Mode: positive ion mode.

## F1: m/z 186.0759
75.9360 7
84.0449 14 <C4H6NO+>
85.0290 69 <C4H5O2+>
98.0604 11 <C5H8NO+ loss of C3H4O3>
114.0553 100 <C5H8NO2+ loss of C3H4O2>
115.9544 7
116.9621 7
117.9699 8
126.0551 56 <C6H8NO2+ loss of C2H4O2>
127.0391 14 <C6H7O3+ loss of C2H5NO>
132.9569 16
133.9648 20
134.9727 12
144.0655 13 <C6H10NO3+ loss of C2H2O>
150.9675 18
151.9753 8
162.9673 14
186.0763 51 <C8H12NO4+ precursor>
Annotation: Composition C8H12NO4+; not identified further. RT 15.6 min.

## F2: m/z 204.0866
84.0450 47 <C4H6NO+>
84.9603 60
85.0291 21 <C4H5O2+>
96.0449 53 <C5H6NO+>
97.0289 73 <C5H5O2+>
102.9707 17
110.0603 17 <C6H8NO+ loss of C2H6O4>
114.0553 100 <C5H8NO2+ loss of C3H6O3>
116.9662 15
126.0553 73 <C6H8NO2+ loss of C2H6O3>
138.0553 37 <C7H8NO2+ loss of CH6O3>
139.9823 37
144.0656 12 <C6H10NO3+ loss of C2H4O2>
168.0655 22 <C8H10NO3+ loss of 2 H2O>
180.9843 35
181.0108 13
186.0759 11 <C8H12NO4+ loss of H2O>
204.0865 75 <C8H14NO5+ precursor>
Annotation: Composition C8H14NO5+; not identified further. RT 15.7 min.
Ranked candidates: CC1=NC2C(O1)OC(CO)C(O)C2O as [M+H]+ (20%); N-acetylglucosamine, CC(=O)NC1C(O)OC(CO)C(O)C1O as [M+H-H2O]+ (5%); none of these (75%)

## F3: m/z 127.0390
81.0340 46 <C5H5O+ loss of CH2O2>
85.0513 36
109.0286 100 <C6H5O2+ loss of H2O>
127.0392 24 <C6H7O3+ precursor>
Annotation: Composition C6H7O3+; not identified further. Likely class: Phenols. RT 15.6 min.

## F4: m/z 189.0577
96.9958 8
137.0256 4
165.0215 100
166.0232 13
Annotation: Unassigned. RT 13.0 min.

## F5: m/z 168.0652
81.0341 23 <C5H5O+ loss of C3H5NO2>
84.9603 23
85.9636 5
98.0606 6 <C5H8NO+ loss of C3H2O2>
102.9708 8
103.9564 6
109.0288 100 <C6H5O2+ loss of C2H5NO>
118.9433 6
120.9812 8
121.9668 7
126.0552 14 <C6H8NO2+ loss of C2H2O>
126.9722 14
127.0392 39 <C6H7O3+ loss of C2H3N>
127.0728 31
140.9514 12
144.9826 14
146.9745 5
168.0655 6 <C8H10NO3+ precursor>
Annotation: Composition C8H10NO3+; not identified further. RT 15.7 min.

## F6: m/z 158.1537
84.0812 2 <C5H10N+ loss of C4H10O>
86.0970 4 <C5H12N+ loss of C4H8O>
98.0606 2
102.0918 51 <C5H12NO+ loss of C4H8>
112.1122 10 <C7H14N+ loss of C2H6O>
158.1540 100 <C9H20NO+ precursor>
Annotation: Likely formula C9H19NO ([M+H]+, ion C9H20NO+). RT 13.1 min.
Ranked candidates for C9H19NO [M+H]+: N,N-dibutylformamide, CCCCN(C=O)CCCC (6%); N-(2-methylpropyl)pentanamide, CCCCC(=O)NCC(C)C (4%); none of these (90%)

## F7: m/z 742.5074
81.0706 19 <C6H9+>
95.0860 22 <C7H11+>
107.0859 76 <C8H11+>
121.1014 20 <C9H13+>
123.0806 41 <C8H11O+>
125.0963 100 <C8H13O+>
133.1013 18 <C10H13+>
135.0806 29 <C9H11O+>
149.0962 80 <C10H13O+>
153.0912 49 <C9H13O2+>
167.1067 44 <C10H15O2+>
171.1016 20 <C9H15O3+>
265.1792 26
461.3260 21 <C28H45O5+>
639.4250 19
657.4359 62 <C39H61O8+ loss of CH11NO3>
675.4445 29
742.5117 30 <C40H72NO11+ precursor>
Annotation: [M+NH4]+ of C40H68O11: Nigericin, COC1CC(CC2CCC(C)C(C(C)C(=O)O)O2)OC2(OC(C)(C3CCC(C)(C4OC(C5OC(O)(CO)C(C)CC5C)CC4C)O3)CC2C)C1C, or an isomer much like it. RT 15.5 min.
Ranked candidates for C40H68O11 [M+NH4]+: Nigericin, COC1CC(CC2CCC(C)C(C(C)C(=O)O)O2)OC2(OC(C)(C3CCC(C)(C4OC(C5OC(O)(CO)C(C)CC5C)CC4C)O3)CC2C)C1C (40%); Abierixin, COC1CC(CC(O)CCC(C)C=C(C)C(=O)O)OC2(OC(C)(C3CCC(C)(C4OC(C5OC(O)(CO)C(C)CC5C)CC4C)O3)CC2C)C1C (12%); CC1CC(C)C(O)(CO)OC1C1CC(C)C(C2(C)CCC(C3(C)CC(C)C4(OC(CC5CCC(C)C(C(C)C(=O)O)O5)CC(CO)C4C)O3)O2)O1 (4%); none of these (44%)

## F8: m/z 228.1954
81.0705 44 <C6H9+>
83.0862 30 <C6H11+>
85.0653 7 <C5H9O+>
93.0704 13 <C7H9+>
95.0861 100 <C7H11+>
97.0655 7 <C6H9O+>
97.1015 21 <C7H13+>
109.1015 58 <C8H13+>
111.1172 6 <C8H15+>
119.0861 11 <C9H11+>
123.1172 7 <C9H15+>
133.1011 17 <C10H13+ loss of C3H13NO2>
147.1171 11 <C11H15+ loss of C2H11NO2>
151.1485 12 <C11H19+ loss of C2H7NO2>
175.1480 42 <C13H19+ loss of 2 H2O + NH3>
186.1855 32 <C11H24NO+ loss of C2H2O>
193.1585 22 <C13H21O+ loss of H2O + NH3>
228.1956 18 <C13H26NO2+ precursor>
Annotation: Composition C13H26NO2+; not identified further. RT 14.9 min.

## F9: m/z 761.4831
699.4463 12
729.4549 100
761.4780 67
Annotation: No confident match or formula. RT 14.0 min.

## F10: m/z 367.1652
81.0705 8 <C6H9+>
95.0858 5 <C7H11+>
98.0605 4 <C5H8NO+>
109.1015 4 <C8H13+>
123.0417 6
133.1015 4 <C10H13+>
147.1171 4 <C11H15+>
148.0757 4 <C9H10NO+>
160.0757 22 <C10H10NO+>
182.0815 12 <C9H12NO3+>
190.0867 5 <C11H12NO2+>
226.1224 12 <C15H16NO+>
237.1096 4
266.1181 7 <C17H16NO2+>
307.1438 8
325.1533 4
349.1550 15 <C21H21N2O3+ loss of H2O>
367.1655 100 <C21H23N2O4+ precursor>
Annotation: Formula C21H22N2O4 ([M+H]+), rings plus double bonds: 12. No structure assigned. RT 14.2 min.

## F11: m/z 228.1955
81.0705 45 <C6H9+>
83.0860 35 <C6H11+>
85.0655 7 <C5H9O+>
93.0701 12 <C7H9+>
95.0861 100 <C7H11+>
97.1017 26 <C7H13+>
109.1017 48 <C8H13+>
111.0808 10 <C7H11O+>
119.0859 18 <C9H11+>
123.0809 9 <C8H11O+>
133.1016 15 <C10H13+ loss of C3H13NO2>
137.0960 9
147.1167 9 <C11H15+ loss of C2H11NO2>
151.1482 19 <C11H19+ loss of C2H7NO2>
175.1484 45 <C13H19+ loss of 2 H2O + NH3>
186.1851 63 <C11H24NO+ loss of C2H2O>
193.1589 20 <C13H21O+ loss of H2O + NH3>
228.1967 38 <C13H26NO2+ precursor>
Annotation: Composition C13H26NO2+; not identified further. RT 14.4 min.

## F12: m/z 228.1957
81.0705 49 <C6H9+>
83.0861 34 <C6H11+>
95.0860 100 <C7H11+>
97.1016 22 <C7H13+>
107.0860 8 <C8H11+>
109.1015 53 <C8H13+>
119.0856 13 <C9H11+>
123.0804 9 <C8H11O+>
123.1173 8 <C9H15+>
133.1013 19 <C10H13+ loss of C3H13NO2>
137.0962 8
147.1171 10 <C11H15+ loss of C2H11NO2>
151.1479 11 <C11H19+ loss of C2H7NO2>
175.1482 48 <C13H19+ loss of 2 H2O + NH3>
186.1853 81 <C11H24NO+ loss of C2H2O>
193.1591 14 <C13H21O+ loss of H2O + NH3>
211.1708 7
228.1963 37 <C13H26NO2+ precursor>
Annotation: Composition C13H26NO2+; not identified further. RT 12.8 min.

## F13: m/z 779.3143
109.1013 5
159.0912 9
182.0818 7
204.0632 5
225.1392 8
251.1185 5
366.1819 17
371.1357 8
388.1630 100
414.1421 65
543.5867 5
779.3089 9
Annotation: Unassigned. RT 14.9 min.

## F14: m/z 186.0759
84.0450 22 <C4H6NO+>
84.9602 7
85.0290 61 <C4H5O2+>
96.0449 4 <C5H6NO+ loss of C3H6O3>
98.0607 11 <C5H8NO+ loss of C3H4O3>
99.0446 9 <C5H7O2+ loss of C3H5NO2>
113.0476 4
114.0553 100 <C5H8NO2+ loss of C3H4O2>
126.0552 67 <C6H8NO2+ loss of C2H4O2>
127.0393 8 <C6H7O3+ loss of C2H5NO>
133.9648 5
144.0655 15 <C6H10NO3+ loss of C2H2O>
145.0499 6 <C6H9O4+ loss of C2H3N>
150.9677 5
168.0658 6 <C8H10NO3+ loss of H2O>
186.0763 47 <C8H12NO4+ precursor>
Annotation: Composition C8H12NO4+; not identified further. RT 15.9 min.

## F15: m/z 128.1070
72.0815 1 <C4H10N+ loss of C3H4O>
84.0814 1 <C5H10N+ loss of C2H4O>
84.9587 1
85.0517 1
86.0606 12 <C4H8NO+ loss of C3H6>
86.0972 1 <C5H12N+ loss of C2H2O>
100.0761 6 <C5H10NO+ loss of C2H4>
128.1072 100 <C7H14NO+ precursor>
Annotation: Composition C7H14NO+; not identified further. RT 14.4 min.

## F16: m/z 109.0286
74.9981 4
79.0548 9
81.0341 100 <C5H5O+ loss of CO>
81.0705 18
86.0069 32
109.0288 34 <C6H5O2+ precursor>
Annotation: Composition C6H5O2+; not identified further. RT 12.8 min.

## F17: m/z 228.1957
81.0706 53 <C6H9+>
83.0861 35 <C6H11+>
88.0763 11 <C4H10NO+>
90.9772 13
93.0704 13 <C7H9+>
95.0861 100 <C7H11+>
97.0652 11 <C6H9O+>
97.1016 19 <C7H13+>
105.0701 9 <C8H9+>
109.1017 55 <C8H13+>
111.0806 9 <C7H11O+>
119.0858 14 <C9H11+>
123.1175 9 <C9H15+>
133.1014 13 <C10H13+ loss of C3H13NO2>
175.1479 39 <C13H19+ loss of 2 H2O + NH3>
186.1853 51 <C11H24NO+ loss of C2H2O>
193.1590 15 <C13H21O+ loss of H2O + NH3>
228.1963 27 <C13H26NO2+ precursor>
Annotation: Composition C13H26NO2+; not identified further. RT 13.4 min.

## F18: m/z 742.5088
95.0860 20 <C7H11+>
107.0858 72 <C8H11+>
109.0651 18 <C7H9O+>
109.1015 16 <C8H13+>
121.1014 18 <C9H13+>
123.0806 45 <C8H11O+>
125.0962 100 <C8H13O+>
135.0804 21 <C9H11O+>
149.0961 72 <C10H13O+>
153.0909 45 <C9H13O2+>
167.1067 34 <C10H15O2+>
171.1018 20 <C9H15O3+>
265.1795 21 <C16H25O3+>
461.3263 22 <C28H45O5+>
639.4253 18 <C39H59O7+>
657.4362 52 <C39H61O8+ loss of CH11NO3>
675.4459 29
742.5095 28 <C40H72NO11+ precursor>
Annotation: [M+NH4]+ of C40H68O11: Nigericin, COC1CC(CC2CCC(C)C(C(C)C(=O)O)O2)OC2(OC(C)(C3CCC(C)(C4OC(C5OC(O)(CO)C(C)CC5C)CC4C)O3)CC2C)C1C, or an isomer much like it. RT 15.3 min.
Ranked candidates for C40H68O11 [M+NH4]+: Nigericin, COC1CC(CC2CCC(C)C(C(C)C(=O)O)O2)OC2(OC(C)(C3CCC(C)(C4OC(C5OC(O)(CO)C(C)CC5C)CC4C)O3)CC2C)C1C (40%); Abierixin, COC1CC(CC(O)CCC(C)C=C(C)C(=O)O)OC2(OC(C)(C3CCC(C)(C4OC(C5OC(O)(CO)C(C)CC5C)CC4C)O3)CC2C)C1C (12%); CC1CC(C)C(O)(CO)OC1C1CC(C)C(C2(C)CCC(C3(C)CC(C)C4(OC(CC5CCC(C)C(C(C)C(=O)O)O5)CC(CO)C4C)O3)O2)O1 (4%); none of these (44%)

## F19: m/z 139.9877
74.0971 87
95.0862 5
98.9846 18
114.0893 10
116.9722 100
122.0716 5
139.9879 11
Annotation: Unassigned. RT 13.7 min.

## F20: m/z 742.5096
81.0706 22 <C6H9+>
93.0705 18 <C7H9+>
95.0861 22 <C7H11+>
107.0859 100 <C8H11+>
109.1016 22 <C8H13+>
121.1015 20 <C9H13+>
123.0804 29 <C8H11O+>
125.0964 99 <C8H13O+>
135.0807 25 <C9H11O+>
149.0962 69 <C10H13O+>
153.0909 44 <C9H13O2+>
167.1070 25 <C10H15O2+>
185.1176 27 <C10H17O3+>
265.1801 19 <C16H25O3+>
435.3112 46 <C26H43O5+>
461.3279 20 <C28H45O5+>
657.4354 32
675.4436 18
Annotation: [M+NH4]+ of C40H68O11: Nigericin, COC1CC(CC2CCC(C)C(C(C)C(=O)O)O2)OC2(OC(C)(C3CCC(C)(C4OC(C5OC(O)(CO)C(C)CC5C)CC4C)O3)CC2C)C1C, or an isomer much like it. RT 14.6 min.
Ranked candidates for C40H68O11 [M+NH4]+: Nigericin, COC1CC(CC2CCC(C)C(C(C)C(=O)O)O2)OC2(OC(C)(C3CCC(C)(C4OC(C5OC(O)(CO)C(C)CC5C)CC4C)O3)CC2C)C1C (19%); Abierixin, COC1CC(CC(O)CCC(C)C=C(C)C(=O)O)OC2(OC(C)(C3CCC(C)(C4OC(C5OC(O)(CO)C(C)CC5C)CC4C)O3)CC2C)C1C (6%); COC(=O)C(C)C1OC(CC2CC(O)C(C)C3(O2)OC(C)(C2CCC(C)(C4OC(C5OC(O)(CO)C(C)CC5C)CC4C)O2)CC3C)CCC1C (in silico) (4%); none of these (71%)

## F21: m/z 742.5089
81.0705 19 <C6H9+>
95.0860 24 <C7H11+>
107.0859 64 <C8H11+>
109.1015 25 <C8H13+>
119.0856 14 <C9H11+>
121.1014 20 <C9H13+>
123.0807 26 <C8H11O+>
125.0963 100 <C8H13O+>
133.1012 14 <C10H13+>
135.0804 19 <C9H11O+>
149.0962 69 <C10H13O+>
159.1170 19 <C12H15+>
167.1067 31 <C10H15O2+>
247.1690 16 <C16H23O2+>
265.1796 23 <C16H25O3+>
639.4243 16
657.4358 52 <C39H61O8+ loss of CH11NO3>
675.4466 52 <C39H63O9+ loss of CH9NO2>
Annotation: [M+NH4]+ of C40H68O11: Nigericin, COC1CC(CC2CCC(C)C(C(C)C(=O)O)O2)OC2(OC(C)(C3CCC(C)(C4OC(C5OC(O)(CO)C(C)CC5C)CC4C)O3)CC2C)C1C, or an isomer much like it. RT 13.6 min.
Ranked candidates for C40H68O11 [M+NH4]+: Nigericin, COC1CC(CC2CCC(C)C(C(C)C(=O)O)O2)OC2(OC(C)(C3CCC(C)(C4OC(C5OC(O)(CO)C(C)CC5C)CC4C)O3)CC2C)C1C (26%); Abierixin, COC1CC(CC(O)CCC(C)C=C(C)C(=O)O)OC2(OC(C)(C3CCC(C)(C4OC(C5OC(O)(CO)C(C)CC5C)CC4C)O3)CC2C)C1C (12%); CC1CC(C)C(O)(CO)OC1C1CC(C)C(C2(C)CCC(C3(C)CC(C)C4(OC(CC5CCC(C)C(C(C)C(=O)O)O5)CC(CO)C4C)O3)O2)O1 (4%); none of these (58%)

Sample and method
Method: UHPLC Q Exactive Orbitrap
Run type: blank
Dataset: Ocean Sediments
